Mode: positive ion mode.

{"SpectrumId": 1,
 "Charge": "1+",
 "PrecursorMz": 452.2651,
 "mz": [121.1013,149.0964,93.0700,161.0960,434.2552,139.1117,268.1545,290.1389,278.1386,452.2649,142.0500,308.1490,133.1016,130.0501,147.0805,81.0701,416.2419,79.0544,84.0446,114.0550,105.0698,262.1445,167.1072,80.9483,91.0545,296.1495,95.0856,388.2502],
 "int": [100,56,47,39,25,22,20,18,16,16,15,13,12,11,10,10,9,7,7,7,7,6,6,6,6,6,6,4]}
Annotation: Ion formula probably C24H38NO7+. RT = 6.9 min.
Fragment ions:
  452.2649: C24H38NO7+ precursor
  434.2552: C24H36NO6+ (loss of H2O)
  308.1490: C16H22NO5+
  296.1495: C15H22NO5+
  290.1389: C16H20NO4+
  278.1386: C15H20NO4+
  268.1545: C14H22NO4+
  262.1445: C15H20NO3+
  167.1072: C10H15O2+
  161.0960: C11H13O+
  149.0964: C10H13O+
  147.0805: C10H11O+
  139.1117: C9H15O+
  133.1016: C10H13+
  105.0698: C8H9+
  95.0856: C7H11+
  93.0700: C7H9+
  91.0545: C7H7+
  81.0701: C6H9+
  79.0544: C6H7+

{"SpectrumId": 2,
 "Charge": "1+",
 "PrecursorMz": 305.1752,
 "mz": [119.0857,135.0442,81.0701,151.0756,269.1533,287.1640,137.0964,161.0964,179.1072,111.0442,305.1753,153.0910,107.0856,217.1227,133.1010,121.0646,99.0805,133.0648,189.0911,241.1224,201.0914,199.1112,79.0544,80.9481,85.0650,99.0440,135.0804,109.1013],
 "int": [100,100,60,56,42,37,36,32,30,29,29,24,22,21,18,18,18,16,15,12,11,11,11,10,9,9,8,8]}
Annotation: Ion formula C18H25O4+; adduct and structure open. RT = 7.1 min.
Fragment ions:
  305.1753: C18H25O4+ precursor
  287.1640: C18H23O3+ (loss of H2O)
  269.1533: C18H21O2+ (loss of 2 H2O)
  241.1224: C16H17O2+ (loss of C2H8O2)
  217.1227: C14H17O2+ (loss of C4H8O2)
  201.0914: C13H13O2+
  199.1112: C14H15O+
  189.0911: C12H13O2+
  179.1072: C11H15O2+
  161.0964: C11H13O+
  153.0910: C9H13O2+
  151.0756: C9H11O2+
  135.0804: C9H11O+
  135.0442: C8H7O2+
  133.1010: C10H13+
  133.0648: C9H9O+
  121.0646: C8H9O+
  119.0857: C9H11+
  111.0442: C6H7O2+
  109.1013: C8H13+
  107.0856: C8H11+
  99.0805: C6H11O+
  99.0440: C5H7O2+
  85.0650: C5H9O+
  81.0701: C6H9+
  79.0544: C6H7+

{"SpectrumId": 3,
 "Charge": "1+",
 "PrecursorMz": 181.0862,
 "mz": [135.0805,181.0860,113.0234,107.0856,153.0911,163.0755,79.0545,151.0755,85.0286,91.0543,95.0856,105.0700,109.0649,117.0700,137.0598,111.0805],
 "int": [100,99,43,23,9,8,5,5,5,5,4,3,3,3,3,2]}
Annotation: Ion formula C10H13O3+; adduct and structure open. RT = 6.8 min.
Fragment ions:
  181.0860: C10H13O3+ precursor
  163.0755: C10H11O2+ (loss of H2O)
  153.0911: C9H13O2+ (loss of CO)
  151.0755: C9H11O2+ (loss of CH2O)
  135.0805: C9H11O+ (loss of CH2O2)
  113.0234: C5H5O3+ (loss of C5H8)
  107.0856: C8H11+ (loss of C2H2O3)
  95.0856: C7H11+ (loss of C3H2O3)
  91.0543: C7H7+ (loss of C3H6O3)
  85.0286: C4H5O2+ (loss of C6H8O)
  79.0545: C6H7+

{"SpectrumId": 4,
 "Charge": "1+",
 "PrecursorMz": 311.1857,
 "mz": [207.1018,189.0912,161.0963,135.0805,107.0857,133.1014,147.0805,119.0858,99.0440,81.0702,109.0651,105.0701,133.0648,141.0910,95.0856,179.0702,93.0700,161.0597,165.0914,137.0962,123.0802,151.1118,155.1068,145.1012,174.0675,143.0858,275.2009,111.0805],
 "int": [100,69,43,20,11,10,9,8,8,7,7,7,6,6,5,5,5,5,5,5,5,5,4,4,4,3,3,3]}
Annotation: Ion formula probably C17H27O5+. RT = 7.2 min.
Fragment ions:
  207.1018: C12H15O3+
  179.0702: C10H11O3+
  165.0914: C10H13O2+
  161.0963: C11H13O+
  161.0597: C10H9O2+
  155.1068: C9H15O2+
  151.1118: C10H15O+
  147.0805: C10H11O+
  145.1012: C11H13+
  141.0910: C8H13O2+
  135.0805: C9H11O+
  133.1014: C10H13+
  133.0648: C9H9O+
  123.0802: C8H11O+
  119.0858: C9H11+
  109.0651: C7H9O+
  107.0857: C8H11+
  105.0701: C8H9+
  99.0440: C5H7O2+
  95.0856: C7H11+
  93.0700: C7H9+
  81.0702: C6H9+

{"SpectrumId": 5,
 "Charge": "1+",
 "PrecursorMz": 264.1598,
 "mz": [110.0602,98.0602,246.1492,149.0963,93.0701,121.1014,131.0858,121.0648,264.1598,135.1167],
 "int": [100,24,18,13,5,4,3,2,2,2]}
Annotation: Ion formula C15H22NO3+; adduct and structure open. RT = 7.0 min.
Fragment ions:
  264.1598: C15H22NO3+ precursor
  246.1492: C15H20NO2+ (loss of H2O)
  149.0963: C10H13O+
  110.0602: C6H8NO+
  98.0602: C5H8NO+
  93.0701: C7H9+

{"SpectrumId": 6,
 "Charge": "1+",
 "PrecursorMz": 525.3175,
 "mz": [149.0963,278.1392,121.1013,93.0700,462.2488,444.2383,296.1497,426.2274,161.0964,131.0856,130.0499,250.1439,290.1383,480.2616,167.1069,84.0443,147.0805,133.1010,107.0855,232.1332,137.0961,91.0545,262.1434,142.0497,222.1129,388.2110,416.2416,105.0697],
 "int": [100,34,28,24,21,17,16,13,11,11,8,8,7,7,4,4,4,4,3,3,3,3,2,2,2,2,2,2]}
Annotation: Ion formula C27H45N2O8+; adduct and structure open. RT = 6.9 min.
Fragment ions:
  462.2488: C25H36NO7+ (loss of C2H9NO)
  444.2383: C25H34NO6+ (loss of C2H11NO2)
  426.2274: C25H32NO5+ (loss of C2H13NO3)
  296.1497: C15H22NO5+
  290.1383: C16H20NO4+
  278.1392: C15H20NO4+
  250.1439: C14H20NO3+
  167.1069: C10H15O2+
  161.0964: C11H13O+
  149.0963: C10H13O+
  131.0856: C10H11+
  130.0499: C5H8NO3+
  93.0700: C7H9+
  84.0443: C4H6NO+

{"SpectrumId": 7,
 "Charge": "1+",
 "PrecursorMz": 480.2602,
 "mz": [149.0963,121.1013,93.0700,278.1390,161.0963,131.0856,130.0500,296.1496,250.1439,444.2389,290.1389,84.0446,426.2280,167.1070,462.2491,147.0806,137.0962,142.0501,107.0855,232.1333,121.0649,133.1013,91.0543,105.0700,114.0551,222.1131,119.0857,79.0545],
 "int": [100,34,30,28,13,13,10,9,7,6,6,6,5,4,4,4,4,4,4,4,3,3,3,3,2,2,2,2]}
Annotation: Ion formula probably C25H38NO8+. RT = 6.9 min.
Fragment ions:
  462.2491: C25H36NO7+ (loss of H2O)
  444.2389: C25H34NO6+ (loss of 2 H2O)
  426.2280: C25H32NO5+ (loss of 3 H2O)
  296.1496: C15H22NO5+
  290.1389: C16H20NO4+
  278.1390: C15H20NO4+
  250.1439: C14H20NO3+
  167.1070: C10H15O2+
  161.0963: C11H13O+
  149.0963: C10H13O+
  147.0806: C10H11O+
  131.0856: C10H11+
  130.0500: C5H8NO3+
  93.0700: C7H9+
  84.0446: C4H6NO+

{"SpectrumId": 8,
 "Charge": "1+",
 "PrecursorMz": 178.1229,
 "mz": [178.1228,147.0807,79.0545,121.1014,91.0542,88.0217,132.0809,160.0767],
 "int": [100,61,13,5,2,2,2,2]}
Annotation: Ion formula C11H16NO+; adduct and structure open. RT = 7.3 min.
Fragment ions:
  178.1228: C11H16NO+ precursor
  147.0807: C10H11O+ (loss of CH5N)
  79.0545: C6H7+ (loss of C5H9NO)

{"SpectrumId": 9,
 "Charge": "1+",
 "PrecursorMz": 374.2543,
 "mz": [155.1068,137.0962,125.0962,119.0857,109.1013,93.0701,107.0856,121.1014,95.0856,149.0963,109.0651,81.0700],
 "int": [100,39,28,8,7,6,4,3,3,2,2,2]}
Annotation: Ion C19H36NO6+, likely [M+NH4]+ of C19H32O6; structure open. RT = 6.8 min.
Fragment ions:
  155.1068: C9H15O2+
  125.0962: C8H13O+
  119.0857: C9H11+
  109.1013: C8H13+
  93.0701: C7H9+

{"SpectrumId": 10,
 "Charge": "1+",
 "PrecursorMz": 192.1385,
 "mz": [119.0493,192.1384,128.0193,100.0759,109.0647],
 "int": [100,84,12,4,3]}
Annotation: Ion formula C12H18NO+; adduct and structure open. Class: Benzene and substituted derivatives. RT = 7.7 min.
Fragment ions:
  192.1384: C12H18NO+ precursor
  119.0493: C8H7O+ (loss of C4H11N)
  100.0759: C5H10NO+ (loss of C7H8)

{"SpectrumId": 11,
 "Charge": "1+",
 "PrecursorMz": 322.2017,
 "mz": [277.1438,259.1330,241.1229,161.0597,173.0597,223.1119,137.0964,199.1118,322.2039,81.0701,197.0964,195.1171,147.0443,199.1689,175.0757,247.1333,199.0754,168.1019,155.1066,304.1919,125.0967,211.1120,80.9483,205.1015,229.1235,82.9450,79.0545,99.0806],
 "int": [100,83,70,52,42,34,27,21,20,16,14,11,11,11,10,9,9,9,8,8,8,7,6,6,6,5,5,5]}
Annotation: Ion formula C18H28NO4+; adduct and structure open. RT = 7.1 min.
Fragment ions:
  322.2039: C18H28NO4+ precursor
  304.1919: C18H26NO3+ (loss of H2O)
  277.1438: C16H21O4+ (loss of C2H7N)
  259.1330: C16H19O3+ (loss of C2H9NO)
  247.1333: C15H19O3+ (loss of C3H9NO)
  241.1229: C16H17O2+ (loss of C2H11NO2)
  229.1235: C15H17O2+ (loss of C3H11NO2)
  223.1119: C16H15O+ (loss of C2H13NO3)
  211.1120: C15H15O+
  205.1015: C16H13+
  199.1689: C12H23O2+
  195.1171: C15H15+
  175.0757: C11H11O2+
  173.0597: C11H9O2+
  168.1019: C9H14NO2+
  161.0597: C10H9O2+
  155.1066: C9H15O2+
  147.0443: C9H7O2+
  125.0967: C8H13O+
  99.0806: C6H11O+
  81.0701: C6H9+
  79.0545: C6H7+

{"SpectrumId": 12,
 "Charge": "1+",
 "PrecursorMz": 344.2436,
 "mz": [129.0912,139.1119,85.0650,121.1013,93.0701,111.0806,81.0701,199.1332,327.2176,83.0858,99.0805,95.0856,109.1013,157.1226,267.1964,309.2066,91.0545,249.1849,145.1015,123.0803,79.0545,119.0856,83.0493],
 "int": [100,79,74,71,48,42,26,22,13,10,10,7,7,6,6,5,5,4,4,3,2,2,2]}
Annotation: Ion formula C18H34NO5+; adduct and structure open. RT = 6.8 min.
Fragment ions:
  327.2176: C18H31O5+ (loss of NH3)
  309.2066: C18H29O4+ (loss of H2O + NH3)
  267.1964: C16H27O3+ (loss of C2H7NO2)
  199.1332: C11H19O3+
  157.1226: C9H17O2+
  139.1119: C9H15O+
  129.0912: C7H13O2+
  111.0806: C7H11O+
  109.1013: C8H13+
  99.0805: C6H11O+
  95.0856: C7H11+
  93.0701: C7H9+
  91.0545: C7H7+
  85.0650: C5H9O+
  83.0858: C6H11+
  81.0701: C6H9+

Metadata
Instrument: Q Exactive
This injection: material: 7'-COOH-L-NGG; run type: standard; method: Q Exactive
Title: 220420 PcuspJA EnvMetabOrbi
Keywords: Ocean
